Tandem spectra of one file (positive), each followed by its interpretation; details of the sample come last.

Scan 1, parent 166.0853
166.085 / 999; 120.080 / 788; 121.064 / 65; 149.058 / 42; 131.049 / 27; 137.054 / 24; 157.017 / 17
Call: Best structure, with high confidence: Phenylalanine, NC(Cc1ccccc1)C(=O)O (C9H11NO2, [M+H]+). Class: Carboxylic acids and derivatives. It comes off at 31 s.
Ranked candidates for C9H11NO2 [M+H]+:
- 0.93 Phenylalanine, NC(Cc1ccccc1)C(=O)O
- 0.07 other
Annotated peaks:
- m/z 166.085 C9H12NO2+ precursor
- m/z 149.058 C9H9O2+
- m/z 121.064 C8H9O+
- m/z 120.080 C8H10N+ phenylalanine immonium

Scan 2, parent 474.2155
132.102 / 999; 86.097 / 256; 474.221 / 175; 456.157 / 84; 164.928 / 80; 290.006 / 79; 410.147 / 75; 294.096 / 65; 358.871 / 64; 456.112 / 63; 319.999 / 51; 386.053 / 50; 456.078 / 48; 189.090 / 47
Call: No confident match or formula. It comes off at 63 s.

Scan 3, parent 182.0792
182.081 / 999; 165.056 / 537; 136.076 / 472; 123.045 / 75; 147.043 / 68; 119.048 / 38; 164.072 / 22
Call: Neutral formula C9H11NO3 ([M+H]+); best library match Tyrosine, SMILES NC(Cc1ccc(O)cc1)C(=O)O. Belongs to Organic acids and derivatives / Carboxylic acids and derivatives. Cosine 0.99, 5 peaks. It comes off at 69 s.
Annotated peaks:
- m/z 182.081 C9H12NO3+ precursor
- m/z 165.056 C9H9O3+
- m/z 147.043 C9H7O2+
- m/z 136.076 C8H10NO+
- m/z 123.045 C7H7O2+
- m/z 119.048 C8H7O+

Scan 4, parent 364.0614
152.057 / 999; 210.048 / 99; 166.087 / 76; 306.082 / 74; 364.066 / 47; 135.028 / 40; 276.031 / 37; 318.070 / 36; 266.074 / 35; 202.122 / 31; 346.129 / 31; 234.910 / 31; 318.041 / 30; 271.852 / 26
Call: No confident match or formula. It comes off at 69 s.

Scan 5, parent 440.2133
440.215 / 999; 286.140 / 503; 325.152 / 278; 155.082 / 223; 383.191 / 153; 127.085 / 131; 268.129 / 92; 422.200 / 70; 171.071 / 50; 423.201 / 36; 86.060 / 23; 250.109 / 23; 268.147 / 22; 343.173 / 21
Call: Ion C19H30N5O7+, likely [M+H]+ of C19H29N5O7; structure open. It comes off at 574 s.
Ranked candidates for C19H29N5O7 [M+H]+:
- 0.44 NCC(=O)N1CCCC1C(=O)N1CC(O)CC1C(=O)NCC(=O)N1CCCC1C(=O)O
- 0.56 other
Annotated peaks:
- m/z 440.215 C19H30N5O7+ precursor
- m/z 422.200 C19H28N5O6+
- m/z 383.191 C17H27N4O6+
- m/z 325.152 C14H21N4O5+
- m/z 286.140 C12H20N3O5+
- m/z 268.147 C16H18N3O+
- m/z 268.129 C12H18N3O4+
- m/z 250.109 C13H16NO4+
- m/z 155.082 C7H11N2O2+
- m/z 86.060 C4H8NO+

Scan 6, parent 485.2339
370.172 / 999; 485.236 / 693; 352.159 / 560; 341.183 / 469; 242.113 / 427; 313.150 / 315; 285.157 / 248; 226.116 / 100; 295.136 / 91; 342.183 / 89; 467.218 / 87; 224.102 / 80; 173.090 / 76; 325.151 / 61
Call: Ion C20H33N6O8+, likely [M+H]+ of C20H32N6O8; structure open. Class: Polypeptides. It comes off at 579 s.
Ranked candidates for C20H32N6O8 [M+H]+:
- 0.22 CC(NC(=O)C1CCCN1C(=O)CNC(=O)C(N)CO)C(=O)NCC(=O)N1CCCC1C(=O)O (in silico)
- 0.78 other
Annotated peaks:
- m/z 485.236 C20H33N6O8+ precursor
- m/z 370.172 C15H24N5O6+
- m/z 342.183 C19H24N3O3+
- m/z 341.183 C15H25N4O5+
- m/z 325.151 C14H21N4O5+
- m/z 242.113 C10H16N3O4+

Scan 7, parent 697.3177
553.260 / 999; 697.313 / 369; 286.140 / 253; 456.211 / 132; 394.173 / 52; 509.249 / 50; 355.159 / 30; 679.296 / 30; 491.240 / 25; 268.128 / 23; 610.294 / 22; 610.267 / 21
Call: No annotation. It comes off at 588 s.

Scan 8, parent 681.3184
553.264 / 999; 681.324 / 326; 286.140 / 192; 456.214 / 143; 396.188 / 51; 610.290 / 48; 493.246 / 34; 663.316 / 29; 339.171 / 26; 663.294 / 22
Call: No confident match or formula. It comes off at 599 s.

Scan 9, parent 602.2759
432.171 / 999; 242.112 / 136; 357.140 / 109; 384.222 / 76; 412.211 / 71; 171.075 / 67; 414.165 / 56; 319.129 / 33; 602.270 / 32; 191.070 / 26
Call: Ion C24H40N7O11+, likely [M+H]+ of C24H39N7O11; structure open. It comes off at 604 s.

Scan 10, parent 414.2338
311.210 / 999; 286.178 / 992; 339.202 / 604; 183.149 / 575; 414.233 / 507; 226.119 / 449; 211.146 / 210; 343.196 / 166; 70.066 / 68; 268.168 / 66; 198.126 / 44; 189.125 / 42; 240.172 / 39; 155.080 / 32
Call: Ion C18H32N5O6+, likely [M+H]+ of C18H31N5O6; structure open. Class: Polypeptides. It comes off at 611 s.
Annotated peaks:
- m/z 414.233 C18H32N5O6+ precursor
- m/z 343.196 C15H27N4O5+
- m/z 339.202 C16H27N4O4+
- m/z 311.210 C15H27N4O3+
- m/z 286.178 C13H24N3O4+
- m/z 268.168 C13H22N3O3+
- m/z 226.119 C10H16N3O3+
- m/z 211.146 C11H19N2O2+
- m/z 189.125 C8H17N2O3+
- m/z 183.149 C10H19N2O+
- m/z 70.066 C4H8N+

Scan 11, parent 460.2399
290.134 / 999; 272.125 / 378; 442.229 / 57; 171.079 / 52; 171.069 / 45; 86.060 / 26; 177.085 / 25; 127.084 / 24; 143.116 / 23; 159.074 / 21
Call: Ion C19H34N5O8+, likely [M+H]+ of C19H33N5O8; structure open. Class: Carboxylic acids and derivatives. It comes off at 615 s.
Annotated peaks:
- m/z 442.229 C19H32N5O7+
- m/z 272.125 C11H18N3O5+

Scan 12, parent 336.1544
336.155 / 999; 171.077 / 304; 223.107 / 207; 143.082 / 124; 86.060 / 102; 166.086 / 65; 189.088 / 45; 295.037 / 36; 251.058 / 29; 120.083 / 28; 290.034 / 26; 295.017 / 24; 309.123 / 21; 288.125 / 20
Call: Ion C16H22N3O5+, likely [M+H]+ of C16H21N3O5; structure open. Class: Carboxylic acids and derivatives. It comes off at 619 s.
Ranked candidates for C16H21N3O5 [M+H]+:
- 0.19 O=C(CNC(=O)C1CC(O)CN1)NC(Cc1ccccc1)C(=O)O (in silico)
- 0.81 other
Annotated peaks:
- m/z 336.155 C16H22N3O5+ precursor
- m/z 223.107 C11H15N2O3+
- m/z 189.088 C7H13N2O4+
- m/z 171.077 C7H11N2O3+
- m/z 166.086 C9H12NO2+
- m/z 143.082 C6H11N2O2+
- m/z 86.060 C4H8NO+

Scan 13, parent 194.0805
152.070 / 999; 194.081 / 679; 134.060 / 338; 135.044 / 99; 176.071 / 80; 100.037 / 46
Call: Ion formula C10H12NO3+; adduct and structure open. It comes off at 630 s.
Annotated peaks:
- m/z 194.081 C10H12NO3+ precursor
- m/z 176.071 C10H10NO2+
- m/z 152.070 C8H10NO2+
- m/z 135.044 C8H7O2+
- m/z 134.060 C8H8NO+

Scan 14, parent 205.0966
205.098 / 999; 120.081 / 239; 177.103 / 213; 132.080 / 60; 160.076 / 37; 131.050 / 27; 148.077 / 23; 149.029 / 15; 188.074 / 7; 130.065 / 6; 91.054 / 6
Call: Ion formula C11H13N2O2+; adduct and structure open. Class: Carboxylic acids and derivatives. It comes off at 637 s.
Annotated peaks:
- m/z 205.098 C11H13N2O2+ precursor
- m/z 177.103 C10H13N2O+
- m/z 160.076 C10H10NO+
- m/z 148.077 C9H10NO+
- m/z 132.080 C9H10N+
- m/z 131.050 C9H7O+
- m/z 120.081 C8H10N+

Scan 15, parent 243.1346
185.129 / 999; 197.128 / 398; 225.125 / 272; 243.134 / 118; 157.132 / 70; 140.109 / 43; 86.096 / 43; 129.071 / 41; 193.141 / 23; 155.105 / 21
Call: Ion C11H19N2O4+, likely [M+H]+ of C11H18N2O4; structure open. Class: Carboxylic acids and derivatives. It comes off at 651 s.
Annotated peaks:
- m/z 243.134 C11H19N2O4+ precursor
- m/z 225.125 C11H17N2O3+
- m/z 197.128 C10H17N2O2+
- m/z 185.129 C9H17N2O2+
- m/z 129.071 C10H9+
- m/z 86.096 C5H12N+

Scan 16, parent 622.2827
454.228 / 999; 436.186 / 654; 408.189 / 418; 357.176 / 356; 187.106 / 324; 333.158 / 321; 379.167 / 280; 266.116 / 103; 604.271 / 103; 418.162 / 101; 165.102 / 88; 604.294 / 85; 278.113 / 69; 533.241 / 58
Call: Ion C27H40N7O10+, likely [M+H]+ of C27H39N7O10; structure open. Class: Polypeptides. It comes off at 651 s.
Ranked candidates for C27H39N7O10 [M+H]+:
- 0.15 CC(NC(=O)C1CCCN1C(=O)CNC(=O)C1CC(O)CN1C(=O)C1CCCN1C(=O)CNC(=O)C1CCC(=O)N1)C(=O)O (in silico)
- 0.85 other
Annotated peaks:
- m/z 604.271 C27H38N7O9+
- m/z 533.241 C24H33N6O8+
- m/z 379.167 C22H23N2O4+
- m/z 165.102 C9H13N2O+

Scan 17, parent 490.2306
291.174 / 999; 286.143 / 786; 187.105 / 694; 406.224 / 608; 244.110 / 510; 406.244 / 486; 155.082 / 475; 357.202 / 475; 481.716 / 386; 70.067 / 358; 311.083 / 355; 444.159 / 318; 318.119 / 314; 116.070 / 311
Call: Unknown. It comes off at 653 s.

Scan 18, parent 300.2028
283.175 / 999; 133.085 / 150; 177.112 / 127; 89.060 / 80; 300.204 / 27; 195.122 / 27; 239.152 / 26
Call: Best structure, with high confidence: Hexaethylene glycol, OCCOCCOCCOCCOCCOCCO (C12H26O7, [M+NH4]+). Class: Organooxygen compounds. It comes off at 654 s.
Ranked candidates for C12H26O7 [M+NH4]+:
- 0.95 Hexaethylene glycol, OCCOCCOCCOCCOCCOCCO
- 0.05 other
Annotated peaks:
- m/z 300.204 C12H30NO7+ precursor
- m/z 283.175 C12H27O7+
- m/z 133.085 C6H13O3+
- m/z 89.060 C4H9O2+

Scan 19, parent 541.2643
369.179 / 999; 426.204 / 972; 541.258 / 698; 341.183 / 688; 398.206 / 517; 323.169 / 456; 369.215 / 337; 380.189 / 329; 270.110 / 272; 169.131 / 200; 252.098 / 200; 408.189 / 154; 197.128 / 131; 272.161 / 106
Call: Ion C23H37N6O9+, likely [M+H]+ of C23H36N6O9; structure open. Class: Polypeptides. It comes off at 657 s.
Annotated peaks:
- m/z 541.258 C23H37N6O9+ precursor
- m/z 408.189 C18H26N5O6+
- m/z 380.189 C16H30NO9+
- m/z 272.161 C12H22N3O4+
- m/z 270.110 C11H16N3O5+
- m/z 252.098 C11H14N3O4+
- m/z 197.128 C10H17N2O2+

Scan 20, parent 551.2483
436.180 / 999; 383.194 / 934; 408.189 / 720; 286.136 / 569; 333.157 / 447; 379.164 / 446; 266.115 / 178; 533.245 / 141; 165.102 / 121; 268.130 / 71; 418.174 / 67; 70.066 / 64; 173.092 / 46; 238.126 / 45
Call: Not annotated. It comes off at 659 s.

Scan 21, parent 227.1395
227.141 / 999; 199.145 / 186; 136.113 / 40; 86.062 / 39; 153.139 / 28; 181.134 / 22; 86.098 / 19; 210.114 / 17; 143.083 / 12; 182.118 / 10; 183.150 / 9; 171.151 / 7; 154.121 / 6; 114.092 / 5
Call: Ion formula C11H19N2O3+; adduct and structure open. It comes off at 671 s.
Annotated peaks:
- m/z 227.141 C11H19N2O3+ precursor
- m/z 210.114 C11H16NO3+
- m/z 199.145 C10H19N2O2+
- m/z 183.150 C10H19N2O+
- m/z 182.118 C10H16NO2+
- m/z 181.134 C10H17N2O+
- m/z 153.139 C9H17N2+
- m/z 143.083 C6H11N2O2+
- m/z 136.113 C9H14N+

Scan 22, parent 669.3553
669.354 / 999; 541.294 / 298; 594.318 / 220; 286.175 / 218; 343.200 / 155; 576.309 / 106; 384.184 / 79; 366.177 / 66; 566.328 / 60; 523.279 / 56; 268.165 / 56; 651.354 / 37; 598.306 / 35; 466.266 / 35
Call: No annotation. It comes off at 682 s.

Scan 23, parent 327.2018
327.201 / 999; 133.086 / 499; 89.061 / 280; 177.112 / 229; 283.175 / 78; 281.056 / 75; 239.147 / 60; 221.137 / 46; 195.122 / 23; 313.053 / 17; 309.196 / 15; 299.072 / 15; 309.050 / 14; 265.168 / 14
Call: Ion formula C14H31O8+; adduct and structure open. Class: Organooxygen compounds. It comes off at 686 s.
Annotated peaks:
- m/z 327.201 C14H31O8+ precursor
- m/z 283.175 C12H27O7+
- m/z 239.147 C10H23O6+
- m/z 221.137 C10H21O5+
- m/z 195.122 C8H19O5+
- m/z 177.112 C8H17O4+
- m/z 133.086 C6H13O3+
- m/z 89.061 C4H9O2+

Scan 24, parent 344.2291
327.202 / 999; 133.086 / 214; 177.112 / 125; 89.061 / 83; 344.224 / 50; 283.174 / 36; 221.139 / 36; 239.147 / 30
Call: Best structure, with high confidence: heptaethylene glycol, OCCOCCOCCOCCOCCOCCOCCO (C14H30O8, [M+NH4]+). Class: Organooxygen compounds. It comes off at 686 s.
Ranked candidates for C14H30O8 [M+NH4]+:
- 0.97 heptaethylene glycol, OCCOCCOCCOCCOCCOCCOCCO
- 0.03 other
Annotated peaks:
- m/z 344.224 C14H34NO8+ precursor
- m/z 327.202 C14H31O8+
- m/z 177.112 C8H17O4+
- m/z 133.086 C6H13O3+
- m/z 89.061 C4H9O2+

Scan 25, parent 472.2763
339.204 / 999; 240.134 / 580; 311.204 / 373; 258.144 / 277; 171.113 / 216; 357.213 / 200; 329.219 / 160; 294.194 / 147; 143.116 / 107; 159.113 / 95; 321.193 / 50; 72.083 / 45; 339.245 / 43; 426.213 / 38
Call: Ion C21H38N5O7+, likely [M+H]+ of C21H37N5O7; structure open. It comes off at 690 s.
Annotated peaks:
- m/z 357.213 C16H29N4O5+
- m/z 339.204 C16H27N4O4+
- m/z 329.219 C15H29N4O4+
- m/z 311.204 C14H31O7+
- m/z 258.144 C11H20N3O4+
- m/z 240.134 C11H18N3O3+
- m/z 171.113 C8H15N2O2+
- m/z 159.113 C7H15N2O2+

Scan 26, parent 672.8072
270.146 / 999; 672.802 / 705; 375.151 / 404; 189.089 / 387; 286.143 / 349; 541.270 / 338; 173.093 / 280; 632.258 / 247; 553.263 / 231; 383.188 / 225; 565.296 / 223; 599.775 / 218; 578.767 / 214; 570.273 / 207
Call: Not annotated. It comes off at 691 s.

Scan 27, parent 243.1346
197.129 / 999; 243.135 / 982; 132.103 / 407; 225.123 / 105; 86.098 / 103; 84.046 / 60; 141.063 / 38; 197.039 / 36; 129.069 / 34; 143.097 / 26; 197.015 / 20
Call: Ion formula C11H19N2O4+; adduct and structure open. Class: Carboxylic acids and derivatives. It comes off at 696 s.
Annotated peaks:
- m/z 243.135 C11H19N2O4+ precursor
- m/z 225.123 C11H17N2O3+
- m/z 197.129 C10H17N2O2+
- m/z 132.103 C6H14NO2+
- m/z 86.098 C5H12N+
- m/z 84.046 C4H6NO+

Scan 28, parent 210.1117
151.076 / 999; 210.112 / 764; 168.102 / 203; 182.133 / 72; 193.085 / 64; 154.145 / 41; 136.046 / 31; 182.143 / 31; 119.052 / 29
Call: [M+H]+ of C11H15NO3; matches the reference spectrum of COc1cc(CCNC(C)=O)ccc1O. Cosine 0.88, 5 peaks. It comes off at 700 s.
Annotated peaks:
- m/z 210.112 C11H16NO3+ precursor
- m/z 193.085 C11H13O3+
- m/z 168.102 C9H14NO2+
- m/z 151.076 C9H11O2+

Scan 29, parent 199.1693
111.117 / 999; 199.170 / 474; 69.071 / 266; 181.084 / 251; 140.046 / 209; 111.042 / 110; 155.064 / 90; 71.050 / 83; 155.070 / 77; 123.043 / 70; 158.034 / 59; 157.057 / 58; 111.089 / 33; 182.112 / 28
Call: Ion formula C12H23O2+; adduct and structure open. It comes off at 702 s.
Annotated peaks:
- m/z 199.170 C12H23O2+ precursor
- m/z 111.117 C8H15+
- m/z 71.050 C4H7O+
- m/z 69.071 C5H9+

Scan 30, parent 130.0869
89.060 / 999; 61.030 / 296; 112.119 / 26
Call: Ion formula C6H12NO2+; adduct and structure open. It comes off at 703 s.
Annotated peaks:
- m/z 89.060 C4H9O2+
- m/z 61.030 C2H5O2+

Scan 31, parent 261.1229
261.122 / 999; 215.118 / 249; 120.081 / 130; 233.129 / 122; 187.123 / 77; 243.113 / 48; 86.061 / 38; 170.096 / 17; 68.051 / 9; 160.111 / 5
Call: Ion formula C14H17N2O3+; adduct and structure open. Class: Carboxylic acids and derivatives. It comes off at 706 s.
Annotated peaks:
- m/z 261.122 C14H17N2O3+ precursor
- m/z 243.113 C14H15N2O2+
- m/z 233.129 C13H17N2O2+
- m/z 215.118 C13H15N2O+
- m/z 187.123 C12H15N2+
- m/z 170.096 C12H12N+
- m/z 120.081 C8H10N+
- m/z 86.061 C4H8NO+

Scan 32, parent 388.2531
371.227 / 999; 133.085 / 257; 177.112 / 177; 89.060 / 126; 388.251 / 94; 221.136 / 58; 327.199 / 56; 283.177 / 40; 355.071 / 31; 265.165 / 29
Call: Best structure, with high confidence: Octaethylene glycol, OCCOCCOCCOCCOCCOCCOCCOCCO (C16H34O9, [M+NH4]+). Class: Organooxygen compounds. It comes off at 711 s.
Ranked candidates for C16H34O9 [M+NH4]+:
- 0.91 Octaethylene glycol, OCCOCCOCCOCCOCCOCCOCCOCCO
- 0.09 other
Annotated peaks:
- m/z 388.251 C16H38NO9+ precursor
- m/z 371.227 C16H35O9+
- m/z 327.199 C14H31O8+
- m/z 177.112 C8H17O4+
- m/z 133.085 C6H13O3+
- m/z 89.060 C4H9O2+

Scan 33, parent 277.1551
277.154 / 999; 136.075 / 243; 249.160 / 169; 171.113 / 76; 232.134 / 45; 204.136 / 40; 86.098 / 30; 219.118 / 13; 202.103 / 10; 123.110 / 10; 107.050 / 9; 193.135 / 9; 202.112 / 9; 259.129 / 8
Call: Formula C15H20N2O3, ion [M+H]+. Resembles Cyclo(Tyr-Leu) (CC(C)CC1NC(=O)C(Cc2ccc(O)cc2)NC1=O) but not peak for peak; possibly an isomer. Belongs to Organic acids and derivatives / Carboxylic acids and derivatives. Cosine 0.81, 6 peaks. It comes off at 715 s.
Annotated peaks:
- m/z 277.154 C15H21N2O3+ precursor
- m/z 249.160 C14H21N2O2+
- m/z 232.134 C14H18NO2+
- m/z 171.113 C8H15N2O2+
- m/z 136.075 C8H10NO+
- m/z 107.050 C7H7O+
- m/z 86.098 C5H12N+

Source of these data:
Sample origin: Aspergillus sydowii
Mass spectrometer: TripleTOF 5600
Treatment: 1 M NaCl (optimal)
Material: culture supernatant
Time: 4 days
Method: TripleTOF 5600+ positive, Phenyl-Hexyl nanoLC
Strain: EXF-12860
Study: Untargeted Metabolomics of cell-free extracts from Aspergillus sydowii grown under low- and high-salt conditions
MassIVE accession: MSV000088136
